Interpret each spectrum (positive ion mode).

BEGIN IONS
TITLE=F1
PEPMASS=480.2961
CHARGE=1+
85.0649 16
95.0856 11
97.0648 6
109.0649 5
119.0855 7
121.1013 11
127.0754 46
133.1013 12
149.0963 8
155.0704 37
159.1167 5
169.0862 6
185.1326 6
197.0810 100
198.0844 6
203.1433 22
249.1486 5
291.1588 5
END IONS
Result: Likely formula C26H38O7 ([M+NH4]+, ion C26H42NO7+). Likely class: Pyrans. Estimated probability 0.98. Elutes at 5.0 min.
Assigned peaks: 291.1588 = C17H23O4+; 249.1486 = C15H21O3+; 203.1433 = C14H19O+; 197.0810 = C10H13O4+; 185.1326 = C14H17+; 169.0862 = C9H13O3+; 159.1167 = C12H15+; 155.0704 = C8H11O3+; 149.0963 = C10H13O+; 133.1013 = C10H13+; 127.0754 = C7H11O2+; 121.1013 = C9H13+; 119.0855 = C9H11+; 109.0649 = C7H9O+; 97.0648 = C6H9O+; 95.0856 = C7H11+; 85.0649 = C5H9O+
Chance of each structure for C26H38O7 [M+NH4]+: COc1c(C)c(C(C)(O)C=C(C)C(O)C(C)=CC2(C)OC(C)C3(C)C(C)OC23)oc(=O)c1C (in silico) (0.11); something else (0.89)

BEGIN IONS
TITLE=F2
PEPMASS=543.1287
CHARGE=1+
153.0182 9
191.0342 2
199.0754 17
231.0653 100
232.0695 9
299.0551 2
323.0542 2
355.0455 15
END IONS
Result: C30H22O10, [M+H]+, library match (level 2). SMILES O=C1Oc2cc(O)cc(O)c2C(c2ccc(O)cc2)C1C1C(=O)Oc2cc(O)cc(O)c2C1c1ccc(O)cc1. Belongs to Neoflavonoids. Elutes at 4.4 min.
Assigned peaks: 355.0455 = C18H11O8+; 323.0542 = C18H11O6+; 299.0551 = C16H11O6+; 231.0653 = C13H11O4+; 199.0754 = C13H11O2+; 191.0342 = C10H7O4+; 153.0182 = C7H5O4+

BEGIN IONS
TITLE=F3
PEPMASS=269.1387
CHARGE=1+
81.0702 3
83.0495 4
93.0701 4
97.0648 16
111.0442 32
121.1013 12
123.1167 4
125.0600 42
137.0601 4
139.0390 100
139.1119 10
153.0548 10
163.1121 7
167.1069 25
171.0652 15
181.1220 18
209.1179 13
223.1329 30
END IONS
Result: Composition C14H21O5+; not identified further. Estimated probability 1.00. Elutes at 4.6 min.
Assigned peaks: 223.1329 = C13H19O3+ loss of CH2O2; 209.1179 = C12H17O3+ loss of C2H4O2; 181.1220 = C11H17O2+ loss of C3H4O3; 171.0652 = C8H11O4+ loss of C6H10O; 167.1069 = C10H15O2+; 163.1121 = C11H15O+; 153.0548 = C8H9O3+; 139.1119 = C9H15O+; 139.0390 = C7H7O3+; 125.0600 = C7H9O2+; 121.1013 = C9H13+; 111.0442 = C6H7O2+; 97.0648 = C6H9O+; 93.0701 = C7H9+

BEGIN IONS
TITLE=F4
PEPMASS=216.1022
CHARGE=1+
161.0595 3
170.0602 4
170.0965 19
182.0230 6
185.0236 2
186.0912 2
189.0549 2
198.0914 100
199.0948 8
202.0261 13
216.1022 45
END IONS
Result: Likely formula C13H13NO2 ([M+H]+, ion C13H14NO2+). Estimated probability 0.97. Elutes at 5.6 min.
Assigned peaks: 216.1022 = C13H14NO2+ (precursor); 198.0914 = C13H12NO+ loss of H2O; 170.0965 = C12H12N+ loss of CH2O2; 170.0602 = C11H8NO+ loss of C2H6O

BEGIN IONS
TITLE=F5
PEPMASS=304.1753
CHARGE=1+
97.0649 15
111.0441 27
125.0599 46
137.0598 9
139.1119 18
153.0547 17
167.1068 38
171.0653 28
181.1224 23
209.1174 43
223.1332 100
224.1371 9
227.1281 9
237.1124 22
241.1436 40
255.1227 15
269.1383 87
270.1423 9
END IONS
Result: Level 2: methyl 2-ethyl-4-[(3R,4R,5S)-5-hydroxy-4,5-dimethyl-2-oxooxolan-3-yl]-2-methyl-3-oxobutanoate | C14H22O6 | [M+NH4]+ | CCC(C)(C(=O)CC1C(=O)OC(C)(O)C1C)C(=O)OC. (Fatty Acyls). Elutes at 5.1 min.
Assigned peaks: 269.1383 = C14H21O5+ loss of H2O + NH3; 255.1227 = C13H19O5+ loss of CH7NO; 241.1436 = C13H21O4+ loss of CH5NO2; 237.1124 = C13H17O4+ loss of CH9NO2; 227.1281 = C12H19O4+ loss of C2H7NO2; 223.1332 = C13H19O3+ loss of CH7NO3; 209.1174 = C12H17O3+ loss of C2H9NO3; 181.1224 = C11H17O2+; 171.0653 = C8H11O4+; 167.1068 = C10H15O2+; 153.0547 = C8H9O3+; 139.1119 = C9H15O+; 137.0598 = C8H9O2+; 125.0599 = C7H9O2+; 111.0441 = C6H7O2+; 97.0649 = C6H9O+

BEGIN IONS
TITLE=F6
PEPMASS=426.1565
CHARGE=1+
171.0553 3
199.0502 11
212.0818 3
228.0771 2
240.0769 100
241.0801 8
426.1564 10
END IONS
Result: Likely formula C24H19N5O3 ([M+H]+, ion C24H20N5O3+). Likely class: Diazanaphthalenes. Estimated probability 0.81. Elutes at 5.5 min.
Assigned peaks: 426.1564 = C24H20N5O3+ (precursor); 240.0769 = C13H10N3O2+; 199.0502 = C11H7N2O2+
Chance of each structure for C24H21N5O4 [M+H-H2O]+: Cottoquinazoline F, CC1NC2N(C1=O)c1ccccc1C21CC2C(=O)N(C)C(O1)c1nc3ccccc3c(=O)n12 (0.07); Fumiquinazoline, CC1NC2N(C1=O)c1ccccc1C21CC2C(=O)NC(C)(O1)c1nc3ccccc3c(=O)n12 (0.03); something else (0.90)

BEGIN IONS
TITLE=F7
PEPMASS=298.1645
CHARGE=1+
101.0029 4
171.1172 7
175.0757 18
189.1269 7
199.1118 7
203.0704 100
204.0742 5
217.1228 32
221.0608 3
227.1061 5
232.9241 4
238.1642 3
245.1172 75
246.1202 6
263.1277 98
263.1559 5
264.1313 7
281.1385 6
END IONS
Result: Likely formula C15H20O5 ([M+NH4]+, ion C15H24NO5+). Likely class: Prenol lipids. Estimated probability 0.99. Elutes at 4.4 min.
Assigned peaks: 281.1385 = C15H21O5+ loss of NH3; 263.1277 = C15H19O4+ loss of H2O + NH3; 245.1172 = C15H17O3+ loss of 2 H2O + NH3; 227.1061 = C15H15O2+ loss of H9NO3; 217.1228 = C14H17O2+ loss of CH7NO3; 203.0704 = C12H11O3+ loss of C3H13NO2; 199.1118 = C14H15O+ loss of CH9NO4; 189.1269 = C13H17O+; 171.1172 = C13H15+
Chance of each structure for C15H20O5 [M+NH4]+: Koningic acid, CC(C)C1CCC2(CO2)C2C(=O)OCC(C(=O)O)=CC12 (0.12); CC(C)C1CCC2=C(C(=O)OC2)C1C=C(CO)C(=O)O (0.04); something else (0.84)

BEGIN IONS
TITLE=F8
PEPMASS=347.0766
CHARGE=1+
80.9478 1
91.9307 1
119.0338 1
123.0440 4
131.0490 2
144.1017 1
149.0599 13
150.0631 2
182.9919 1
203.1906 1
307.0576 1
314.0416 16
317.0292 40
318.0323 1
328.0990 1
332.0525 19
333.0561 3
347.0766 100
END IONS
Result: Composition C17H15O8+; not identified further. Likely class: Flavonoids. Estimated probability 1.00. Elutes at 4.5 min.
Assigned peaks: 347.0766 = C17H15O8+ (precursor); 332.0525 = C16H12O8+•; 317.0292 = C15H9O8+ loss of C2H6; 314.0416 = C16H10O7+•; 149.0599 = C9H9O2+; 131.0490 = C9H7O+; 123.0440 = C7H7O2+

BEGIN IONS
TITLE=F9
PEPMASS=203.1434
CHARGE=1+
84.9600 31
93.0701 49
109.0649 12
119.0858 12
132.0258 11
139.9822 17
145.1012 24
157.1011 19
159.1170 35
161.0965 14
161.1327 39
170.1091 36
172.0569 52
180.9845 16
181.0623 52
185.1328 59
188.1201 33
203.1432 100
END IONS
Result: Composition C14H19O+; not identified further. Possibly formed in the source. Estimated probability 0.99. Elutes at 5.1 min.
Assigned peaks: 203.1432 = C14H19O+ (precursor); 188.1201 = C13H16O+•; 185.1328 = C14H17+ loss of H2O; 170.1091 = C13H14+•; 161.1327 = C12H17+ loss of C2H2O; 161.0965 = C11H13O+ loss of C3H6; 159.1170 = C12H15+ loss of C2H4O; 157.1011 = C12H13+ loss of C2H6O; 145.1012 = C11H13+ loss of C3H6O; 119.0858 = C9H11+ loss of C5H8O; 109.0649 = C7H9O+ loss of C7H10; 93.0701 = C7H9+

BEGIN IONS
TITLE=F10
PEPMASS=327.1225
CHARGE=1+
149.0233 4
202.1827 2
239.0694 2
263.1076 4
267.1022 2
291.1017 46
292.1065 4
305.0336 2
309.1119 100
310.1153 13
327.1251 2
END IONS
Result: Likely formula C19H18O5 ([M+H]+, ion C19H19O5+). Estimated probability 0.94. Elutes at 5.8 min.
Assigned peaks: 327.1251 = C19H19O5+ (precursor); 309.1119 = C19H17O4+ loss of H2O; 291.1017 = C19H15O3+ loss of 2 H2O; 263.1076 = C18H15O2+ loss of CH2O2 + H2O
Chance of each structure for C19H18O5 [M+H]+: Cangumycin B, CC1CC(=O)C2=C(C=CC3(O)C2C(=O)c2cccc(O)c2C3O)C1 (0.10); CC1=CC(=O)C2C3C(=O)c4cccc(O)c4C(=O)C3CCC2(O)C1 (0.08); Cangumycin C, CC1CC(=O)C2=C(CCC34OC23C(=O)c2cccc(O)c2C4O)C1 (0.06); something else (0.76)

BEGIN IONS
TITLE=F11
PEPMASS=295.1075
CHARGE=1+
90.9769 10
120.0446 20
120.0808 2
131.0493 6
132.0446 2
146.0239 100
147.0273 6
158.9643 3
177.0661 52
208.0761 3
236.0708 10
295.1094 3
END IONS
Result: [M+H]+ of cyclopenin (C17H14N2O3); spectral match. CN1C(=O)c2ccccc2NC(=O)C12OC2c1ccccc1. Compound class: Organoheterocyclic compounds / Benzodiazepines. Elutes at 4.7 min.
Assigned peaks: 295.1094 = C17H15N2O3+ (precursor); 236.0708 = C15H10NO2+ loss of C2H5NO; 208.0761 = C14H10NO+ loss of C3H5NO2; 177.0661 = C9H9N2O2+; 132.0446 = C8H6NO+; 120.0446 = C7H6NO+

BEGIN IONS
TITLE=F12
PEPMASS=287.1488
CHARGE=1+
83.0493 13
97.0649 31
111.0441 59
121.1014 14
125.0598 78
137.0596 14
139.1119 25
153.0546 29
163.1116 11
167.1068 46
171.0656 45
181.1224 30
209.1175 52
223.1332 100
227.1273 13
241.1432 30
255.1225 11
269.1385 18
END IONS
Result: Level 2: methyl 2-ethyl-4-[(3R,4R,5S)-5-hydroxy-4,5-dimethyl-2-oxooxolan-3-yl]-2-methyl-3-oxobutanoate | C14H22O6 | [M+H]+ | CCC(C)(C(=O)CC1C(=O)OC(C)(O)C1C)C(=O)OC Regioisomers cannot be ruled out by MS2. (Lipids and lipid-like molecules / Fatty Acyls). Elutes at 5.1 min.
Assigned peaks: 241.1432 = C13H21O4+ loss of CH2O2; 227.1273 = C12H19O4+ loss of C2H4O2; 223.1332 = C13H19O3+ loss of CH2O2 + H2O; 209.1175 = C12H17O3+ loss of C2H6O3; 181.1224 = C11H17O2+; 171.0656 = C8H11O4+; 167.1068 = C10H15O2+; 163.1116 = C11H15O+; 153.0546 = C8H9O3+; 139.1119 = C9H15O+; 137.0596 = C8H9O2+; 125.0598 = C7H9O2+; 121.1014 = C9H13+; 111.0441 = C6H7O2+; 97.0649 = C6H9O+; 83.0493 = C5H7O+

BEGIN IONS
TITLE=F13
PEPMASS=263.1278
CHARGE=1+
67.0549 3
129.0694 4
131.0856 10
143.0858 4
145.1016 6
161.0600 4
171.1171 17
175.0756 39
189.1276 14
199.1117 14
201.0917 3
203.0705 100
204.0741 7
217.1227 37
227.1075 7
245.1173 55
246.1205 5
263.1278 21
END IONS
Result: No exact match. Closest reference: 2-(hydroxymethyl)-3-(3-oxo-5-propan-2-yl-4,5,6,7-tetrahydro-1H-2-benzofuran-4-yl)prop-2-enoic acid, CC(C)C1CCC2=C(C(=O)OC2)C1C=C(CO)C(=O)O ([M+H]+ 281.1384), shifted by -18.0106 (-H2O). (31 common, 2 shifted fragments) Ion formula C15H19O4+. Reads as water lost: an anhydro form, or an in-source dehydration ion of the same compound. The scaffold is a hypothesis. May be an in-source fragment of F7. Elutes at 4.4 min.
Assigned peaks: 263.1278 = C15H19O4+ (precursor); 245.1173 = C15H17O3+ loss of H2O; 227.1075 = C15H15O2+ loss of 2 H2O; 217.1227 = C14H17O2+ loss of CH2O2; 203.0705 = C12H11O3+ loss of C3H8O; 199.1117 = C14H15O+ loss of CH2O2 + H2O; 189.1276 = C13H17O+ loss of C2H2O3; 175.0756 = C11H11O2+ loss of C4H8O2; 171.1171 = C13H15+ loss of C2H4O4; 161.0600 = C10H9O2+; 145.1016 = C11H13+; 143.0858 = C11H11+; 131.0856 = C10H11+; 129.0694 = C10H9+; 67.0549 = C5H7+

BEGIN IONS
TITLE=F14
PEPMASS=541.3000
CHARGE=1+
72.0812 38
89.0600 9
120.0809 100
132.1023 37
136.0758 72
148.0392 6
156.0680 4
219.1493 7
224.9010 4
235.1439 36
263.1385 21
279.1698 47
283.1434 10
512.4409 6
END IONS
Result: Likely formula C29H40N4O6 ([M+H]+, ion C29H41N4O6+). Likely class: Polypeptides. Estimated probability 1.00. Elutes at 4.9 min.
Assigned peaks: 283.1434 = C17H19N2O2+; 279.1698 = C15H23N2O3+; 263.1385 = C14H19N2O3+; 235.1439 = C13H19N2O2+; 219.1493 = C13H19N2O+; 148.0392 = C8H6NO2+; 136.0758 = C8H10NO+; 132.1023 = C6H14NO2+; 120.0809 = C8H10N+; 72.0812 = C4H10N+
Chance of each structure for C29H40N4O6 [M+H]+: CC(C)CC(NC(=O)C(Cc1ccccc1)NC(=O)C(Cc1ccc(O)cc1)NC(=O)C(N)C(C)C)C(=O)O (in silico) (0.17); something else (0.83)

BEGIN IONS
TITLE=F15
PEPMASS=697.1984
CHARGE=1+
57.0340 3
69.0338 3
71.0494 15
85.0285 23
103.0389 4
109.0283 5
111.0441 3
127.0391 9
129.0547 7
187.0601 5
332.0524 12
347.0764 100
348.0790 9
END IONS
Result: Composition C31H37O18+; not identified further. Likely class: Flavonoids. Estimated probability 1.00. Elutes at 4.5 min.
Assigned peaks: 347.0764 = C17H15O8+; 332.0524 = C16H12O8+•; 187.0601 = C8H11O5+; 129.0547 = C6H9O3+; 127.0391 = C6H7O3+; 109.0283 = C6H5O2+; 103.0389 = C4H7O3+; 85.0285 = C4H5O2+; 71.0494 = C4H7O+

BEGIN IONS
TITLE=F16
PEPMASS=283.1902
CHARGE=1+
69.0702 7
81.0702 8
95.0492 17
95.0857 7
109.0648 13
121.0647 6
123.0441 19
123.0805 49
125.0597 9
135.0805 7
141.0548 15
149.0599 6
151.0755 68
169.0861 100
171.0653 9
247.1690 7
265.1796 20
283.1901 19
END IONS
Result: Likely formula C16H26O4 ([M+H]+, ion C16H27O4+). Estimated probability 0.79. Elutes at 5.4 min.
Assigned peaks: 283.1901 = C16H27O4+ (precursor); 265.1796 = C16H25O3+ loss of H2O; 247.1690 = C16H23O2+ loss of 2 H2O; 171.0653 = C8H11O4+; 169.0861 = C9H13O3+; 151.0755 = C9H11O2+; 149.0599 = C9H9O2+; 141.0548 = C7H9O3+; 135.0805 = C9H11O+; 125.0597 = C7H9O2+; 123.0805 = C8H11O+; 123.0441 = C7H7O2+; 121.0647 = C8H9O+; 109.0648 = C7H9O+; 95.0857 = C7H11+; 95.0492 = C6H7O+; 81.0702 = C6H9+; 69.0702 = C5H9+
Chance of each structure for C16H26O4 [M+H]+: Pholiotone A, CCCCCCC(O)CC1CC2=C(O1)C(O)CCC2=O (0.07); CCCCCCC(O)C1CCC2=C(O1)C(O)CCC2=O (0.06); Pholiotone B, CCCCCCC(O)CC1CC2=C(CCC(O)C2=O)O1 (0.06); CCCCCC(O)CC1CCC2=C(O1)C(O)CCC2=O (0.03); something else (0.78)

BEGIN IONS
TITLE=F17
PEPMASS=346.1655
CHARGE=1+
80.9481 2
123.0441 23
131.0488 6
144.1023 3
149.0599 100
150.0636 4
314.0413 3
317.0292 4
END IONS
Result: Composition C19H24NO5+; not identified further. Estimated probability 1.00. Elutes at 4.8 min.
Assigned peaks: 149.0599 = C9H9O2+; 131.0488 = C9H7O+; 123.0441 = C7H7O2+

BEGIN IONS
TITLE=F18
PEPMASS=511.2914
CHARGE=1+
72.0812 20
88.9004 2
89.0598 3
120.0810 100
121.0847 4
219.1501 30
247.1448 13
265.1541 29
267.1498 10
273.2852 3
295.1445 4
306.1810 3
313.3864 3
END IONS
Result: Likely formula C28H38N4O5 ([M+H]+, ion C28H39N4O5+). Likely class: Polypeptides. Estimated probability 1.00. Elutes at 5.7 min.
Assigned peaks: 267.1498 = C17H19N2O+; 265.1541 = C14H21N2O3+; 247.1448 = C14H19N2O2+; 219.1501 = C13H19N2O+; 120.0810 = C8H10N+; 72.0812 = C4H10N+
Chance of each structure for C28H38N4O5 [M+H]+: CC(C)C(N)C(=O)NC(Cc1ccccc1)C(=O)NC(Cc1ccccc1)C(=O)NC(C(=O)O)C(C)C (in silico) (0.20); Bilaid A, CC(C)C(NC(=O)C(N)Cc1ccccc1)C(=O)NC(C(=O)NC(Cc1ccccc1)C(=O)O)C(C)C (0.05); something else (0.75)

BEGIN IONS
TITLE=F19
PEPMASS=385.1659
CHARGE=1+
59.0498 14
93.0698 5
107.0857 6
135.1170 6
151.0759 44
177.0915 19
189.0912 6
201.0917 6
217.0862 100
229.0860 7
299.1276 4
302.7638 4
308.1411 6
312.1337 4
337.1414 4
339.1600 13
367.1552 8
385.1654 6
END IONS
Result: Ion formula probably C22H25O6+. Estimated probability 0.66. Elutes at 5.8 min.
Assigned peaks: 385.1654 = C22H25O6+ (precursor); 367.1552 = C22H23O5+ loss of H2O; 339.1600 = C21H23O4+ loss of CH2O2; 299.1276 = C18H19O4+ loss of C4H6O2; 229.0860 = C14H13O3+; 217.0862 = C13H13O3+; 201.0917 = C13H13O2+; 189.0912 = C12H13O2+; 177.0915 = C11H13O2+; 151.0759 = C9H11O2+; 135.1170 = C10H15+; 107.0857 = C8H11+; 93.0698 = C7H9+; 59.0498 = C3H7O+

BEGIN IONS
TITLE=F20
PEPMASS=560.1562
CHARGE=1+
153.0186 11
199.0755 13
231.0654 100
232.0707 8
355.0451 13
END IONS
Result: [M+NH4]+ of C30H22O10; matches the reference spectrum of O=C1Oc2cc(O)cc(O)c2C(c2ccc(O)cc2)C1C1C(=O)Oc2cc(O)cc(O)c2C1c1ccc(O)cc1. Stereochemistry is not determined. Compound class: Neoflavonoids. Elutes at 4.4 min.
Assigned peaks: 355.0451 = C18H11O8+; 231.0654 = C13H11O4+; 199.0755 = C13H11O2+; 153.0186 = C7H5O4+

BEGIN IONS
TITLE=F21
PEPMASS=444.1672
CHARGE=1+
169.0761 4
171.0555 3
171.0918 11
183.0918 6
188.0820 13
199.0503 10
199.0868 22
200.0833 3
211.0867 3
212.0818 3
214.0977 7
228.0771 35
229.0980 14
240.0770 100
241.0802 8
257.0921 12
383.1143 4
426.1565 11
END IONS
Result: Likely formula C24H21N5O4 ([M+H]+, ion C24H22N5O4+). Likely class: Diazanaphthalenes. Estimated probability 0.98. Elutes at 5.5 min.
Assigned peaks: 426.1565 = C24H20N5O3+ loss of H2O; 257.0921 = C14H13N2O3+; 240.0770 = C13H10N3O2+; 229.0980 = C13H13N2O2+; 228.0771 = C12H10N3O2+; 214.0977 = C12H12N3O+; 199.0868 = C12H11N2O+; 199.0503 = C11H7N2O2+; 188.0820 = C10H10N3O+; 183.0918 = C12H11N2+; 171.0918 = C11H11N2+

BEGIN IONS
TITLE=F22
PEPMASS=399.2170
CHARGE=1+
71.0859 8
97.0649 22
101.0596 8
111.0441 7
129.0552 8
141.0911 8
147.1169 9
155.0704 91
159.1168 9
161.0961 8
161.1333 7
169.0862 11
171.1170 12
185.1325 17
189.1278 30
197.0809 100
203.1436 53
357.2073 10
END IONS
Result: Composition C24H31O5+; not identified further. Likely class: Fatty Acyls. Estimated probability 1.00. Elutes at 5.1 min.
Assigned peaks: 357.2073 = C22H29O4+ loss of C2H2O; 203.1436 = C14H19O+; 197.0809 = C10H13O4+; 189.1278 = C13H17O+; 185.1325 = C14H17+; 171.1170 = C13H15+; 169.0862 = C9H13O3+; 161.1333 = C12H17+; 161.0961 = C11H13O+; 159.1168 = C12H15+; 155.0704 = C8H11O3+; 147.1169 = C11H15+; 141.0911 = C8H13O2+; 129.0552 = C6H9O3+; 111.0441 = C6H7O2+; 101.0596 = C5H9O2+; 97.0649 = C6H9O+; 71.0859 = C5H11+

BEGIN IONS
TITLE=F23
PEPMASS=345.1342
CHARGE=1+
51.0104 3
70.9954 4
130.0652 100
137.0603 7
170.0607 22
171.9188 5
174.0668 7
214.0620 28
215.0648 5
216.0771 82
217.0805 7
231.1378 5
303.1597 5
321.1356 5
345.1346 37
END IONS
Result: C20H16N4O2, seen as [M+H]+. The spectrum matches Glyantrypine, c1cccc2[nH]cc(CC3C(=O)NCc4nc5ccccc5c(=O)n43)c12 (MSI level 2). No standard was run, so an isomer is possible. Class: Organoheterocyclic compounds > Diazanaphthalenes. Elutes at 5.0 min.
Assigned peaks: 345.1346 = C20H17N4O2+ (precursor); 216.0771 = C11H10N3O2+; 214.0620 = C11H8N3O2+; 174.0668 = C9H8N3O+; 170.0607 = C11H8NO+; 130.0652 = C9H8N+ indolylmethyl (quinolinium)

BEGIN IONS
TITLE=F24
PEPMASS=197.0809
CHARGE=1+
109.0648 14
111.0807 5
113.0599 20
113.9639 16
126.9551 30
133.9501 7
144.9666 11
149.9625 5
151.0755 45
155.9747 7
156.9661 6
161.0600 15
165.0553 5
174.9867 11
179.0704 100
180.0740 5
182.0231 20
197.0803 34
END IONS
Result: Composition C10H13O4+; not identified further. Estimated probability 1.00. Elutes at 5.4 min.
Assigned peaks: 197.0803 = C10H13O4+ (precursor); 179.0704 = C10H11O3+ loss of H2O; 165.0553 = C9H9O3+ loss of CH4O; 161.0600 = C10H9O2+ loss of 2 H2O; 151.0755 = C9H11O2+ loss of CH2O2; 113.0599 = C6H9O2+ loss of C4H4O2; 111.0807 = C7H11O+ loss of C3H2O3; 109.0648 = C7H9O+ loss of C3H4O3
Chance of each structure for C10H12O4 [M+H]+: Xanthoxylin, COc1cc(O)c(C(C)=O)c(OC)c1 (0.28); something else (0.72)

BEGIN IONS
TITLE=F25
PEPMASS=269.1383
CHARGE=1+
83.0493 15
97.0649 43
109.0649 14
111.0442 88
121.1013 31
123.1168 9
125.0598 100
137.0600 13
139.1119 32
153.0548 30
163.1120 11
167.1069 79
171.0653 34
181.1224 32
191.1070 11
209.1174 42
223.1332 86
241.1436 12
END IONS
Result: Composition C14H21O5+; not identified further. Estimated probability 1.00. Elutes at 5.1 min.
Assigned peaks: 241.1436 = C13H21O4+ loss of CO; 223.1332 = C13H19O3+ loss of CH2O2; 209.1174 = C12H17O3+ loss of C2H4O2; 191.1070 = C12H15O2+ loss of C2H6O3; 181.1224 = C11H17O2+ loss of C3H4O3; 171.0653 = C8H11O4+ loss of C6H10O; 167.1069 = C10H15O2+; 163.1120 = C11H15O+; 153.0548 = C8H9O3+; 139.1119 = C9H15O+; 137.0600 = C8H9O2+; 125.0598 = C7H9O2+; 123.1168 = C9H15+; 121.1013 = C9H13+; 111.0442 = C6H7O2+; 109.0649 = C7H9O+; 97.0649 = C6H9O+; 83.0493 = C5H7O+

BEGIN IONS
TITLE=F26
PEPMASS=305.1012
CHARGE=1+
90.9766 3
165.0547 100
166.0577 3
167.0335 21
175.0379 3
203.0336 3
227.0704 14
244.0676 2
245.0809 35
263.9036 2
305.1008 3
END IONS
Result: Likely formula C16H16O6 ([M+H]+, ion C16H17O6+). Estimated probability 0.90. Elutes at 5.6 min.
Assigned peaks: 305.1008 = C16H17O6+ (precursor); 245.0809 = C14H13O4+ loss of C2H4O2; 227.0704 = C14H11O3+ loss of C2H6O3; 167.0335 = C8H7O4+; 165.0547 = C9H9O3+

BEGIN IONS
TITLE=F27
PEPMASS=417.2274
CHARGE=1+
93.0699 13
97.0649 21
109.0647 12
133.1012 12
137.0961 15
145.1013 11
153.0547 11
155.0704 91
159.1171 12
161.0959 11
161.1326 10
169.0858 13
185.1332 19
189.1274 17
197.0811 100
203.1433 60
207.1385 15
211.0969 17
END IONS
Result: Composition C24H33O6+; not identified further. Estimated probability 1.00. Elutes at 5.1 min.
Assigned peaks: 211.0969 = C11H15O4+; 207.1385 = C13H19O2+; 203.1433 = C14H19O+; 197.0811 = C10H13O4+; 189.1274 = C13H17O+; 185.1332 = C14H17+; 169.0858 = C9H13O3+; 161.1326 = C12H17+; 161.0959 = C11H13O+; 159.1171 = C12H15+; 155.0704 = C8H11O3+; 153.0547 = C8H9O3+; 145.1013 = C11H13+; 137.0961 = C9H13O+; 133.1012 = C10H13+; 109.0647 = C7H9O+; 97.0649 = C6H9O+; 93.0699 = C7H9+

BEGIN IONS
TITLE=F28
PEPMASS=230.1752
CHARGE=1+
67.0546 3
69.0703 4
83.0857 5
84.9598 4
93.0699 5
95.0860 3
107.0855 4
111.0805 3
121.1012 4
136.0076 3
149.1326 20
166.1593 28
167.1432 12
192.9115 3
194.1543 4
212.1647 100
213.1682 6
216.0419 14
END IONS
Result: Likely formula C12H23NO3 ([M+H]+, ion C12H24NO3+). Likely class: Fatty Acyls. Estimated probability 0.95. Elutes at 4.8 min.
Assigned peaks: 212.1647 = C12H22NO2+ loss of H2O; 167.1432 = C11H19O+ loss of CH5NO2; 166.1593 = C11H20N+ loss of CH2O2 + H2O; 149.1326 = C11H17+ loss of CH7NO3; 107.0855 = C8H11+; 93.0699 = C7H9+; 83.0857 = C6H11+; 69.0703 = C5H9+
Chance of each structure for C12H23NO3 [M+H]+: 12-amino-12-oxododecanoic acid, NC(=O)CCCCCCCCCCC(=O)O (in silico) (0.21); something else (0.79)

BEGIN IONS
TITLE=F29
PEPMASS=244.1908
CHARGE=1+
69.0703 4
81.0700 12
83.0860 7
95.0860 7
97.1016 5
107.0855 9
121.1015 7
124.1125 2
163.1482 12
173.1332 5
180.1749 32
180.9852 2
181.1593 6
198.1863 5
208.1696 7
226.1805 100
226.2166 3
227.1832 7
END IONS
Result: Likely formula C13H25NO3 ([M+H]+, ion C13H26NO3+). Likely class: Fatty Acyls. Estimated probability 0.99. Elutes at 5.9 min.
Assigned peaks: 226.1805 = C13H24NO2+ loss of H2O; 208.1696 = C13H22NO+ loss of 2 H2O; 198.1863 = C12H24NO+ loss of CH2O2; 181.1593 = C12H21O+ loss of CH5NO2; 180.1749 = C12H22N+ loss of CH2O2 + H2O; 173.1332 = C13H17+ loss of H9NO3; 163.1482 = C12H19+ loss of CH7NO3; 121.1015 = C9H13+; 107.0855 = C8H11+; 97.1016 = C7H13+; 95.0860 = C7H11+; 83.0860 = C6H11+; 81.0700 = C6H9+
Chance of each structure for C13H25NO3 [M+H]+: 13-amino-13-oxotridecanoic acid, NC(=O)CCCCCCCCCCCC(=O)O (in silico) (0.21); something else (0.79)

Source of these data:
Acquired on: Q-Exactive plus
Study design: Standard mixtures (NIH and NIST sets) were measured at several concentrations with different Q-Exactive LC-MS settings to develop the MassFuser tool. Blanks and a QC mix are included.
Run type: standard
Dose: concentration level 2
Method: MS1 resolution 17K, TOP4
Material: NIH standard mixture
Data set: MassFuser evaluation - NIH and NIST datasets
